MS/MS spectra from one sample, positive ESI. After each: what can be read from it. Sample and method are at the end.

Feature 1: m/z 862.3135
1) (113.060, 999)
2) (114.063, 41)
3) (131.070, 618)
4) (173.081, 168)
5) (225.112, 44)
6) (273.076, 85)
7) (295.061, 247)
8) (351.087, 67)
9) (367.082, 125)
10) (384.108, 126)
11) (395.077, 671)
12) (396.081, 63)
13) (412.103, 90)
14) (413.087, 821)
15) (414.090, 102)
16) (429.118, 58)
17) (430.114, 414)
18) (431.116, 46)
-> The ion is C41H52NO19+. tR 350 s.
Assigned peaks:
113.060 C6H9O2+
131.070 C6H11O3+
173.081 C8H13O4+
225.112 C12H17O4+
273.076 C15H13O5+
295.061 C17H11O5+
351.087 C20H15O6+
367.082 C20H15O7+
384.108 C20H18NO7+
395.077 C21H15O8+
412.103 C21H18NO8+
413.087 C21H17O9+
429.118 C22H21O9+
430.114 C21H20NO9+

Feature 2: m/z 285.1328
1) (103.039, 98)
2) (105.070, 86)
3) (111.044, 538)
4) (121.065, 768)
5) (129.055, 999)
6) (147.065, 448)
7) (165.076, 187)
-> Ion C14H21O6+, likely [M+H]+ of C14H20O6; structure open. tR 352 s.
Assigned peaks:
103.039 C4H7O3+
105.070 C8H9+
111.044 C6H7O2+
121.065 C8H9O+
129.055 C6H9O3+
147.065 C6H11O4+
165.076 C6H13O5+

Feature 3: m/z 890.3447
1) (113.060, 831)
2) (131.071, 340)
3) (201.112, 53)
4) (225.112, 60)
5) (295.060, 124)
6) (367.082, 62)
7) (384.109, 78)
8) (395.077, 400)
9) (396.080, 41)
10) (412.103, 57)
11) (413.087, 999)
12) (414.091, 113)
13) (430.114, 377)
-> The ion is C43H56NO19+. tR 353 s.
Assigned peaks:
113.060 C6H9O2+
131.071 C6H11O3+
201.112 C10H17O4+
225.112 C12H17O4+
295.060 C17H11O5+
367.082 C20H15O7+
384.109 C20H18NO7+
395.077 C21H15O8+
412.103 C21H18NO8+
413.087 C21H17O9+
430.114 C21H20NO9+

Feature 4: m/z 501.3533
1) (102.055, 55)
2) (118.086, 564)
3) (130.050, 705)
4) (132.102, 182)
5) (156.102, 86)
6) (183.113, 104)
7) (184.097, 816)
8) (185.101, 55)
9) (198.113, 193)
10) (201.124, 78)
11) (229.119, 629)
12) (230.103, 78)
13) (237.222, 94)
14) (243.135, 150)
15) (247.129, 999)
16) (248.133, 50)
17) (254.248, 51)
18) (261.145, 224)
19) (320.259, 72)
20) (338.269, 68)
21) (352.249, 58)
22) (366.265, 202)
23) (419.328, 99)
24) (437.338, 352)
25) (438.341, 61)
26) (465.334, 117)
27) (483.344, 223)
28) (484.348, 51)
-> Ion C26H49N2O7+, likely [M+H]+ of C26H48N2O7; structure open. tR 363 s.
Candidates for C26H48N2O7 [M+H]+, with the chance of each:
CCCCCCCCCCCCCC(O)CC(=O)NC(CCC(=O)NC(C(=O)O)C(C)C)C(=O)O (in silico), p=0.19
other, p=0.81
Assigned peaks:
102.055 C4H8NO2+
118.086 C5H12NO2+
130.050 C5H8NO3+
132.102 C6H14NO2+
156.102 C8H14NO2+
183.113 C9H15N2O2+
184.097 C9H14NO3+
198.113 C10H16NO3+
201.124 C9H17N2O3+
229.119 C10H17N2O4+
230.103 C10H16NO5+
237.222 C16H29O+
243.135 C11H19N2O4+
247.129 C10H19N2O5+
254.248 C16H32NO+
261.145 C11H21N2O5+
320.259 C20H34NO2+
338.269 C20H36NO3+
352.249 C20H34NO4+
366.265 C21H36NO4+
419.328 C25H43N2O3+ (loss of CH6O4)
437.338 C25H45N2O4+ (loss of CH2O2 + H2O)
465.334 C26H45N2O5+ (loss of 2 H2O)
483.344 C26H47N2O6+ (loss of H2O)

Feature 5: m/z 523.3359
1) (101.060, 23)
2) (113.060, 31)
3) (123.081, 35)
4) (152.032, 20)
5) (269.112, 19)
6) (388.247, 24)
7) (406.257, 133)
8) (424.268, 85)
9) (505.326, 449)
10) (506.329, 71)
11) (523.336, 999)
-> Ion C26H48N2NaO7+, likely [M+Na]+ of C26H48N2O7; structure open. Another ion of the same compound would help confirm this. tR 364 s.
Assigned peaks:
101.060 C5H9O2+
113.060 C6H9O2+
123.081 C8H11O+
152.032 C5H7NNaO3+
269.112 C10H18N2NaO5+
505.326 C26H46N2NaO6+ (loss of H2O)
523.336 C26H48N2NaO7+ precursor

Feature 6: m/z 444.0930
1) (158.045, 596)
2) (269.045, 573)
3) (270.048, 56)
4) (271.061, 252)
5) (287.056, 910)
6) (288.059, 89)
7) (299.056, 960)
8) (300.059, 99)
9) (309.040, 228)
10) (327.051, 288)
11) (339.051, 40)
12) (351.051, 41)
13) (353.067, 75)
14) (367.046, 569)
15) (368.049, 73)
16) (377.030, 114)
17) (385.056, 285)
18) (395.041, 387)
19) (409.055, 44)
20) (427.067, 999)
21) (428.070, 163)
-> The ion is C21H18NO10+. tR 374 s.
Assigned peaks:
158.045 C6H8NO4+
269.045 C15H9O5+
271.061 C15H11O5+
287.056 C15H11O6+
299.056 C16H11O6+
309.040 C17H9O6+
327.051 C17H11O7+
339.051 C18H11O7+
351.051 C19H11O7+ (loss of C2H7NO3)
353.067 C19H13O7+ (loss of C2H5NO3)
367.046 C19H11O8+ (loss of C2H7NO2)
385.056 C19H13O9+ (loss of C2H5NO)
395.041 C20H11O9+ (loss of CH7NO)
409.055 C21H13O9+ (loss of H2O + NH3)
427.067 C21H15O10+ (loss of NH3)

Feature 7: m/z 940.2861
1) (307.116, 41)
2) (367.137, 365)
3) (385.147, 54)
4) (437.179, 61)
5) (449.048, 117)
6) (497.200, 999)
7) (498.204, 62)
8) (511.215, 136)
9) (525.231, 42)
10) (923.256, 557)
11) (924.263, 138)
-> Unknown. tR 376 s.

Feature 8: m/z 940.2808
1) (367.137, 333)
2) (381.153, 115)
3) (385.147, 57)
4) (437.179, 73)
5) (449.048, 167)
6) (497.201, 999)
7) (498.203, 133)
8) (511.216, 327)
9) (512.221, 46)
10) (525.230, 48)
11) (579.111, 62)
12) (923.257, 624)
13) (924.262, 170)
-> Unknown. tR 376 s.

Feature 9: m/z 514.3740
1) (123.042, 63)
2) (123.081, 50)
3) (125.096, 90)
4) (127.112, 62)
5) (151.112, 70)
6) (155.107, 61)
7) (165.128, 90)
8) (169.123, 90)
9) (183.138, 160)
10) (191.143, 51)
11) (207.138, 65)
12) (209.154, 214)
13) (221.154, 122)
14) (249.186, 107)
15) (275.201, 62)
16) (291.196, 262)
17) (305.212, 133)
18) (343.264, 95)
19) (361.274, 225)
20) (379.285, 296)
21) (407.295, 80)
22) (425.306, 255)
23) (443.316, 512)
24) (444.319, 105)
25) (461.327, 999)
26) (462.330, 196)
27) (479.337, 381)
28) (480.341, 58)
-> The ion is C28H52NO7+. tR 377 s.
Assigned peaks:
123.081 C8H11O+
125.096 C8H13O+
127.112 C8H15O+
151.112 C10H15O+
155.107 C9H15O2+
165.128 C11H17O+
169.123 C10H17O2+
183.138 C11H19O2+
191.143 C13H19O+
207.138 C13H19O2+
209.154 C13H21O2+
221.154 C14H21O2+
249.186 C16H25O2+
275.201 C18H27O2+
379.285 C23H39O4+
425.306 C28H41O3+ (loss of H11NO4)
443.316 C28H43O4+ (loss of H9NO3)
461.327 C28H45O5+ (loss of 2 H2O + NH3)
479.337 C28H47O6+ (loss of H2O + NH3)

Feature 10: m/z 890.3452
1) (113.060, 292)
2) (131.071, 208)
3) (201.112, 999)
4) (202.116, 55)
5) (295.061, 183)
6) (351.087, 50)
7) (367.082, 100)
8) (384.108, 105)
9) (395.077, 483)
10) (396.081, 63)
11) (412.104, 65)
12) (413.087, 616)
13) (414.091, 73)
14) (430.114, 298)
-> The ion is C43H56NO19+. tR 380 s.
Assigned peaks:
113.060 C6H9O2+
131.071 C6H11O3+
201.112 C10H17O4+
295.061 C17H11O5+
351.087 C20H15O6+
367.082 C20H15O7+
384.108 C20H18NO7+
395.077 C21H15O8+
412.104 C21H18NO8+
413.087 C21H17O9+
430.114 C21H20NO9+

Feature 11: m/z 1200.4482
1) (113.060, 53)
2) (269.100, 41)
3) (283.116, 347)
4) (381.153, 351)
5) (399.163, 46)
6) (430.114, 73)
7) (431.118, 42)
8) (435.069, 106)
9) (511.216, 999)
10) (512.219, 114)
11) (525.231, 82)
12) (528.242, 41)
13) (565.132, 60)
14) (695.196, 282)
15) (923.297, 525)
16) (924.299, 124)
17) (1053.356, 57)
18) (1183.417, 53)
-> Unassigned. tR 381 s.

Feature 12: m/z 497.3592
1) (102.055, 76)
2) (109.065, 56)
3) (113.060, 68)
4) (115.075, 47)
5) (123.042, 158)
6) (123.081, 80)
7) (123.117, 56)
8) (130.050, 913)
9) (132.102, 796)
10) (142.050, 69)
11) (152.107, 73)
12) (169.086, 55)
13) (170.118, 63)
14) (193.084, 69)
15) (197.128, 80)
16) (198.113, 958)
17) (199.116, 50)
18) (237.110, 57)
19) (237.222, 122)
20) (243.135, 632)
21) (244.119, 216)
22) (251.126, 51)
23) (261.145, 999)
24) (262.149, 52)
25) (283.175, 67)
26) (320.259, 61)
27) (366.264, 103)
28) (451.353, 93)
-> Ion C27H49N2O6+, likely [M+H]+ of C27H48N2O6; structure open. tR 383 s.
Assigned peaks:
102.055 C4H8NO2+
109.065 C7H9O+
113.060 C6H9O2+
115.075 C6H11O2+
123.081 C8H11O+
123.117 C9H15+
130.050 C5H8NO3+
132.102 C6H14NO2+
142.050 C6H8NO3+
152.107 C9H14NO+
169.086 C9H13O3+
170.118 C9H16NO2+
197.128 C10H17N2O2+
198.113 C10H16NO3+
237.222 C16H29O+
243.135 C11H19N2O4+
244.119 C11H18NO5+
261.145 C11H21N2O5+
320.259 C20H34NO2+
366.264 C21H36NO4+
451.353 C26H47N2O4+ (loss of CH2O2)

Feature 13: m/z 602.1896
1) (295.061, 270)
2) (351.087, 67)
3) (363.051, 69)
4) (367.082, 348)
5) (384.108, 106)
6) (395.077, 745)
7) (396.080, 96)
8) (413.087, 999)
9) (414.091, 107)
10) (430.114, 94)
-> The ion is C29H32NO13+. tR 390 s.
Assigned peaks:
295.061 C17H11O5+
351.087 C20H15O6+
363.051 C20H11O7+
367.082 C20H15O7+
384.108 C20H18NO7+
395.077 C21H15O8+
413.087 C21H17O9+
430.114 C21H20NO9+

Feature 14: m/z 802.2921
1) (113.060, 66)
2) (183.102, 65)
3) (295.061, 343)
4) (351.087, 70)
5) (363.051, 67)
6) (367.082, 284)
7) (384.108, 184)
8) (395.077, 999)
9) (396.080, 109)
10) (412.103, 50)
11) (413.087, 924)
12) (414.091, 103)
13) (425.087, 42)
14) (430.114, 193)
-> The ion is C39H48NO17+. Another ion of the same compound would help confirm this. tR 396 s.
Assigned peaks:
113.060 C6H9O2+
183.102 C10H15O3+
295.061 C17H11O5+
351.087 C20H15O6+
363.051 C20H11O7+
367.082 C20H15O7+
384.108 C20H18NO7+
395.077 C21H15O8+
412.103 C21H18NO8+
413.087 C21H17O9+
425.087 C22H17O9+
430.114 C21H20NO9+

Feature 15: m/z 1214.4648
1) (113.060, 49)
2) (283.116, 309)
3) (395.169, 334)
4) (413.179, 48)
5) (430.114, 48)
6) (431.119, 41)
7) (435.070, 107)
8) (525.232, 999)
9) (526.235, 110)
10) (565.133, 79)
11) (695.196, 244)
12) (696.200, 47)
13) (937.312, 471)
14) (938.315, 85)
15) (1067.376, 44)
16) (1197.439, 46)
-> Not annotated. tR 399 s.

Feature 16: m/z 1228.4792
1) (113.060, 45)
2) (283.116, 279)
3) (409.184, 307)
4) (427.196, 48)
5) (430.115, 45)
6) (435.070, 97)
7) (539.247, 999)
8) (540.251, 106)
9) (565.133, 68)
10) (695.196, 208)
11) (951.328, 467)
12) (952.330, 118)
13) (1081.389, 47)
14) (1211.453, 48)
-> Unknown. tR 413 s.

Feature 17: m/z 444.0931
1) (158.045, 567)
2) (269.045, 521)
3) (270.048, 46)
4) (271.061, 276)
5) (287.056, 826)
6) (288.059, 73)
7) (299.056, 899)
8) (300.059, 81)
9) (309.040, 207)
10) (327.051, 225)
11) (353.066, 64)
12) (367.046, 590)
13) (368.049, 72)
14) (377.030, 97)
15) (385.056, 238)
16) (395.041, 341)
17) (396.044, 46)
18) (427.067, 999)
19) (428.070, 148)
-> The ion is C21H18NO10+. tR 415 s.
Assigned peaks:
158.045 C6H8NO4+
269.045 C15H9O5+
271.061 C15H11O5+
287.056 C15H11O6+
299.056 C16H11O6+
309.040 C17H9O6+
327.051 C17H11O7+
353.066 C19H13O7+ (loss of C2H5NO3)
367.046 C19H11O8+ (loss of C2H7NO2)
385.056 C19H13O9+ (loss of C2H5NO)
395.041 C20H11O9+ (loss of CH7NO)
427.067 C21H15O10+ (loss of NH3)

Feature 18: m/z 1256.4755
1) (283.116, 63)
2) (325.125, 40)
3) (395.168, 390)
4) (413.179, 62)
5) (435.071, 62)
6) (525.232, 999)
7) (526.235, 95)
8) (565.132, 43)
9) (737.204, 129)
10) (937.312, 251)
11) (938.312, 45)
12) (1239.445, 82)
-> No annotation. tR 428 s.

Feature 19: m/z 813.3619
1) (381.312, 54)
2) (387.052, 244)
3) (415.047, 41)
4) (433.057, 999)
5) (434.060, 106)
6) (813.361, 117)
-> No annotation. tR 487 s.

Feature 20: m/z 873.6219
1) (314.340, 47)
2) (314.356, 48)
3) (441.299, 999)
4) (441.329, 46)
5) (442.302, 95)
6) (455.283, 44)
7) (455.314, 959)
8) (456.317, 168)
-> No annotation. tR 541 s.

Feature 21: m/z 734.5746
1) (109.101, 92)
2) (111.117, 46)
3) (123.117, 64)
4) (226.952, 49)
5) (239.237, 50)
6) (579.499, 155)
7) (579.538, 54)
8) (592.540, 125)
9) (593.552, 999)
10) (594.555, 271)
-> Ion C40H81NO8P+, likely [M+H]+ of C40H80NO8P; structure open. tR 646 s.
Assigned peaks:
109.101 C8H13+
111.117 C8H15+
123.117 C9H15+
239.237 C16H31O+
579.499 C36H67O5+
579.538 C37H71O4+
592.540 C34H75NO4P+
593.552 C38H73O4+

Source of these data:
Source: Streptomyces sp.
Instrument: Q Exactive
Medium: ISP-2 agar
Time: 14 days
Material: culture extract
Method: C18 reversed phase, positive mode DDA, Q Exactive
Extract: methanol
Dataset: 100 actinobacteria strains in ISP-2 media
